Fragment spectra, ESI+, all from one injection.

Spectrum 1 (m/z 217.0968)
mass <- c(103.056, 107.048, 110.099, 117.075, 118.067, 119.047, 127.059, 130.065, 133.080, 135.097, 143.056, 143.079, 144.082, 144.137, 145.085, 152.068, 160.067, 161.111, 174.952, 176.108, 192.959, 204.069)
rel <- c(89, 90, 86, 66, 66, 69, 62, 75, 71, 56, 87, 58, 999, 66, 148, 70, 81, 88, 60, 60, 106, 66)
label <- c(NA, "C7H7O+", NA, NA, "C8H8N+ (C4H5NO2 lost)", NA, NA, "C9H8N+ (C3H5NO2 lost)", NA, NA, NA, NA, "C10H10N+ (C2H3NO2 lost)", NA, NA, NA, NA, NA, NA, NA, NA, NA)
Which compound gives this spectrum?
Ion C12H13N2O2+, likely [M+H]+ of C12H12N2O2; structure open. Retention 1.2 min.
Structure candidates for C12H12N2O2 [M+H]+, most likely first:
  N-[2-(1H-indol-3-yl)ethyl]-2-oxoacetamide, O=CC(=O)NCCc1c[nH]c2ccccc12: 0.10
  not listed: 0.90

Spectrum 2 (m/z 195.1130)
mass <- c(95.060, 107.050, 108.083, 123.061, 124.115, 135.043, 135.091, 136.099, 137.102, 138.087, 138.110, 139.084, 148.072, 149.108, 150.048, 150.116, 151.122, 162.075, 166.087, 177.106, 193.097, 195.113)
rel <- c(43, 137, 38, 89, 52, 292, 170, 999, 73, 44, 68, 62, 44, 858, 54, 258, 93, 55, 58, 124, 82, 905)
label <- c("C5H7N2+", "C7H7O+ (C3H8N2O lost)", NA, NA, NA, "C8H7O2+ (C2H8N2 lost)", "C8H11N2+ (C2H4O2 lost)", NA, NA, NA, NA, NA, NA, "C9H13N2+ (CH2O2 lost)", NA, NA, NA, NA, "C9H12NO2+ (CH3N lost)", NA, NA, "C10H15N2O2+ precursor")
Identity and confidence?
Ion formula C10H15N2O2+; adduct and structure open. Retention 2.3 min.

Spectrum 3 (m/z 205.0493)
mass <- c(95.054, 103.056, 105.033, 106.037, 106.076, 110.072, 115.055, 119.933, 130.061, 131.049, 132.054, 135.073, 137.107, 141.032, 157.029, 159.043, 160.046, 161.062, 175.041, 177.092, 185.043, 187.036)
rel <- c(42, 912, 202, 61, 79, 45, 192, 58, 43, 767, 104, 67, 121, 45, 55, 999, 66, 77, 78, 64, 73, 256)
label <- c(NA, "C8H7+", "C7H5O+", NA, NA, NA, "C9H7+ (C2H2O4 lost)", NA, NA, "C9H7O+ (C2H2O3 lost)", NA, NA, NA, NA, NA, "C10H7O2+ (CH2O2 lost)", NA, NA, NA, NA, NA, NA)
What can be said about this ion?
Ion C11H9O4+, likely [M+H]+ of C11H8O4; structure open. Retention 3.1 min.
Structure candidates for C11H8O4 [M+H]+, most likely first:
  2-(2-oxochromen-8-yl)acetic acid, O=C(O)Cc1cccc2ccc(=O)oc12: 0.35
  2-(1-oxoisochromen-3-yl)acetic acid, O=C(O)Cc1cc2ccccc2c(=O)o1: 0.04
  Spirodilactone, O=C1CCC2(O1)OC(=O)c1ccccc12: 0.03
  not listed: 0.58

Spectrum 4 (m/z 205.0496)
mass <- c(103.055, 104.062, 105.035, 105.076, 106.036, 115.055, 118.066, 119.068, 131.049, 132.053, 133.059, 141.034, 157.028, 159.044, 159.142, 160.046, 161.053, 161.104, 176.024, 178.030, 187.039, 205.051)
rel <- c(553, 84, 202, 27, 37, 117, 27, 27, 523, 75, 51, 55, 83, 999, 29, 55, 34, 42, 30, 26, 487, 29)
label <- c("C8H7+", NA, "C7H5O+", NA, NA, "C9H7+ (C2H2O4 lost)", NA, NA, "C9H7O+ (C2H2O3 lost)", NA, NA, NA, NA, "C10H7O2+ (CH2O2 lost)", NA, NA, NA, NA, NA, NA, "C11H7O3+ (H2O lost)", "C11H9O4+ precursor")
What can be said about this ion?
Ion C11H9O4+, likely [M+H]+ of C11H8O4; structure open. Retention 3.1 min.

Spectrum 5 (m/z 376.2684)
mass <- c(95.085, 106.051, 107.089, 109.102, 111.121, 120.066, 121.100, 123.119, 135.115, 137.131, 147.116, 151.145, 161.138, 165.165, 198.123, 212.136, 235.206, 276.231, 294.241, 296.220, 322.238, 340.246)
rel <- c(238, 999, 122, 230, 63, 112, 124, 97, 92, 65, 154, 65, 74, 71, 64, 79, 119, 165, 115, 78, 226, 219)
label <- c("C7H11+", "C3H8NO3+", NA, "C8H13+", NA, "C4H10NO3+", "C9H13+", NA, NA, NA, NA, NA, NA, "C12H21+", NA, NA, "C16H27O+", NA, "C18H32NO2+ (CH6O4 lost)", NA, "C19H32NO3+ (3 H2O lost)", NA)
What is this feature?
Ion C19H38NO6+, likely [M+H]+ of C19H37NO6; structure open. Retention 4.2 min.
Structure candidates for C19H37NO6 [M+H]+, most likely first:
  O=C(CCCCCCCC(O)CCCCCCCO)NC(CO)C(=O)O (in silico): 0.07
  O=C(CCCCCCCCC(O)CCCCCCO)NC(CO)C(=O)O (in silico): 0.07
  not listed: 0.86

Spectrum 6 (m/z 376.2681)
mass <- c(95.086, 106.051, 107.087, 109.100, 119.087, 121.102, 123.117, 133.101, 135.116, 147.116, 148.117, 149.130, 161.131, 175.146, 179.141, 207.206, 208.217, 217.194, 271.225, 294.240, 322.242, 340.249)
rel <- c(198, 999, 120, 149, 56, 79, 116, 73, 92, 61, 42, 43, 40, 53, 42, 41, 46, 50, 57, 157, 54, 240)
label <- c("C7H11+", "C3H8NO3+", "C8H11+", NA, NA, "C9H13+", "C9H15+", "C10H13+", "C10H15+", "C11H15+", NA, NA, NA, NA, NA, NA, NA, NA, NA, NA, NA, "C19H34NO4+ (2 H2O lost)")
Best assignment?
Ion C19H38NO6+, likely [M+H]+ of C19H37NO6; structure open. Retention 4.3 min.
Structure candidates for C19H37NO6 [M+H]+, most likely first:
  O=C(CCCCCCCC(O)CCCCCCCO)NC(CO)C(=O)O (in silico): 0.07
  O=C(CCCCCCCCC(O)CCCCCCO)NC(CO)C(=O)O (in silico): 0.07
  not listed: 0.86

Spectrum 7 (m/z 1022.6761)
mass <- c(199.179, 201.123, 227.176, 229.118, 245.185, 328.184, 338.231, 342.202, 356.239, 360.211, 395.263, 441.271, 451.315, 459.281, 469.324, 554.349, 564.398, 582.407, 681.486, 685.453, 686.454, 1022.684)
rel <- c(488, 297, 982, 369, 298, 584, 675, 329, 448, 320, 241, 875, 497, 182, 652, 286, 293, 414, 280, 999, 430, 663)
label <- c(NA, NA, "C12H23N2O2+", NA, NA, NA, NA, NA, NA, NA, NA, NA, NA, NA, NA, NA, NA, NA, NA, NA, NA, "C52H92N7O13+ precursor")
Identity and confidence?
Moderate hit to Surfactin B, CC(C)CCCCCCCCC1CC(=O)NC(CCC(=O)O)C(=O)NC(CC(C)C)C(=O)NC(CC(C)C)C(=O)NC(C(C)C)C(=O)NC(CC(=O)O)C(=O)NC(CC(C)C)C(=O)NC(CC(C)C)C(=O)O1; C52H91N7O13 as [M+H]+. The formula is firmer than the structure. Chain, branch and double-bond positions are not determined. (Organic acids and derivatives > Peptidomimetics). Retention 7.6 min.

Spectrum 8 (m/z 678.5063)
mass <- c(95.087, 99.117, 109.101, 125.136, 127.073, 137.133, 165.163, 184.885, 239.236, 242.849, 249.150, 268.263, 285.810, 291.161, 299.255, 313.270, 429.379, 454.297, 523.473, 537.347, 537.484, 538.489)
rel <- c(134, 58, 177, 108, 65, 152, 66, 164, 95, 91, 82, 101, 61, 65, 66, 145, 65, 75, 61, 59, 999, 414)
label <- c(NA, "C7H15+", "C8H13+", NA, NA, "C10H17+", "C12H21+", NA, "C16H31O+", NA, "C15H21O3+", "C17H34NO+", NA, "C17H23O4+", NA, NA, NA, "C21H45NO7P+", "C33H63O4+", NA, NA, NA)
Best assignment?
PE 31:0, C36H72NO8P, [M+H]+; phosphatidylethanolamine by its class-specific fragments. Retention 8.5 min.

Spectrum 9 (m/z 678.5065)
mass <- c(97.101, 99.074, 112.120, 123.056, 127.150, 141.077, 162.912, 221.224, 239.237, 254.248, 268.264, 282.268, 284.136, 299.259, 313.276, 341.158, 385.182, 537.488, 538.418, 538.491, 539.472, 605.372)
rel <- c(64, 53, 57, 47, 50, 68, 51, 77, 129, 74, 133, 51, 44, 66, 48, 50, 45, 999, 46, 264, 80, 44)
label <- c("C7H13+", NA, NA, NA, "C9H19+", NA, NA, NA, "C16H31O+", "C16H32NO+", "C17H34NO+", NA, NA, "C18H35O3+", "C19H37O3+", NA, NA, "C34H65O4+", NA, NA, "C33H63O5+", NA)
What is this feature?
PE 31:0, C36H72NO8P, [M+H]+; phosphatidylethanolamine by its class-specific fragments. Only the total of carbons and double bonds is known. Retention 8.6 min.

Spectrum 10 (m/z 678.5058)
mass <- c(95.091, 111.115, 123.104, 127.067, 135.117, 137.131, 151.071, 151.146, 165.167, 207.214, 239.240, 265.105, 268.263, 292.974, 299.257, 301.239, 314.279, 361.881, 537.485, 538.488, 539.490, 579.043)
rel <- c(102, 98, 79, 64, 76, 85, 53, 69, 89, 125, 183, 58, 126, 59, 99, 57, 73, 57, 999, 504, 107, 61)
label <- c(NA, NA, NA, NA, "C10H15+", NA, NA, NA, NA, NA, NA, NA, "C17H34NO+", NA, "C18H35O3+", "C17H33O4+", NA, NA, NA, NA, NA, NA)
Best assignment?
Lipid: PE 31:0 (C36H72NO8P, [M+H]+). Retention 8.6 min.

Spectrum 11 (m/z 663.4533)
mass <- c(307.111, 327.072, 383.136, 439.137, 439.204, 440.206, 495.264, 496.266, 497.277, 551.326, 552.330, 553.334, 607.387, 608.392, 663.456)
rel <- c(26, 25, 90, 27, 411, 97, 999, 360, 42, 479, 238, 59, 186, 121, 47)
label <- c(NA, NA, NA, NA, "C26H32O4P+", NA, "C30H40O4P+", NA, NA, "C34H48O4P+", NA, NA, NA, NA, "C42H64O4P+ precursor")
Annotation?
C42H63O4P, seen as [M+H]+. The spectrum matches Tris(2,4-di-tert-butylphenyl)phosphate, c1cc(C(C)(C)C)cc(C(C)(C)C)c1OP(=O)(Oc1ccc(C(C)(C)C)cc1C(C)(C)C)Oc1ccc(C(C)(C)C)cc1C(C)(C)C (MSI level 2). Retention 10.2 min.

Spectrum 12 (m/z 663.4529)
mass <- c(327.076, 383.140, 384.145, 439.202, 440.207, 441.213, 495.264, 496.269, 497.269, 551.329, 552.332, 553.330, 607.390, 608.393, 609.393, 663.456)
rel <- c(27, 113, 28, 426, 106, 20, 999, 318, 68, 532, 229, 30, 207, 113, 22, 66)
label <- c(NA, "C22H24O4P+", NA, "C26H32O4P+", NA, NA, "C30H40O4P+", NA, NA, "C34H48O4P+", NA, NA, "C38H56O4P+ (C4H8 lost)", NA, NA, "C42H64O4P+ precursor")
Identity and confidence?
C42H63O4P, seen as [M+H]+. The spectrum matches Tris(2,4-di-tert-butylphenyl)phosphate, CC(C)(C)c1ccc(OP(=O)(Oc2ccc(C(C)(C)C)cc2C(C)(C)C)Oc2ccc(C(C)(C)C)cc2C(C)(C)C)c(C(C)(C)C)c1 (MSI level 2). Retention 10.2 min.

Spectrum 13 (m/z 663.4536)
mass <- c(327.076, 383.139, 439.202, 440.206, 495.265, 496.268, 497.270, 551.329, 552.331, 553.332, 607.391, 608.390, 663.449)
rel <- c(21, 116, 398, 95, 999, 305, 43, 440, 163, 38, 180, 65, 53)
label <- c(NA, "C22H24O4P+", "C26H32O4P+", NA, "C30H40O4P+", NA, NA, "C34H48O4P+", NA, NA, "C38H56O4P+ (C4H8 lost)", NA, "C42H64O4P+ precursor")
What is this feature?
C42H63O4P, seen as [M+H]+. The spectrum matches Tris(2,4-di-tert-butylphenyl)phosphate, CC(C)(C)c1ccc(OP(=O)(Oc2ccc(C(C)(C)C)cc2C(C)(C)C)Oc2ccc(C(C)(C)C)cc2C(C)(C)C)c(C(C)(C)C)c1 (MSI level 2). Class: Organic acids and derivatives / Organic phosphoric acids and derivatives. Retention 10.2 min.

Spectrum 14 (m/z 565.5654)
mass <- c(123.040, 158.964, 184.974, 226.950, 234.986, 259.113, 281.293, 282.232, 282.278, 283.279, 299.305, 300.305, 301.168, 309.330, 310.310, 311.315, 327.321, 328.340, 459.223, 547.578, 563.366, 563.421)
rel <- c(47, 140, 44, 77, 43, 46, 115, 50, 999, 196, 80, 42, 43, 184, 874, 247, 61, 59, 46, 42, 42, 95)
label <- c(NA, NA, NA, NA, NA, NA, "C18H37N2+", NA, "C18H36NO+", NA, "C18H39N2O+", NA, NA, "C20H41N2+", "C20H40NO+", NA, NA, NA, NA, NA, NA, NA)
Which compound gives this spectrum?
Ion C36H73N2O2+, likely [M+H]+ of C36H72N2O2; structure open. Likely class: Fatty Acyls. Retention 11.4 min.
Structure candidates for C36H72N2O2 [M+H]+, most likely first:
  N-[2-(hexadecanoylamino)ethyl]octadecanamide, CCCCCCCCCCCCCCCCCC(=O)NCCNC(=O)CCCCCCCCCCCCCCC: 0.56
  not listed: 0.44

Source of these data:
Species: Bacillus subtilis
Instrument: maXis
This injection: strain: EA-CB0015; genotype: morphotype T
Study: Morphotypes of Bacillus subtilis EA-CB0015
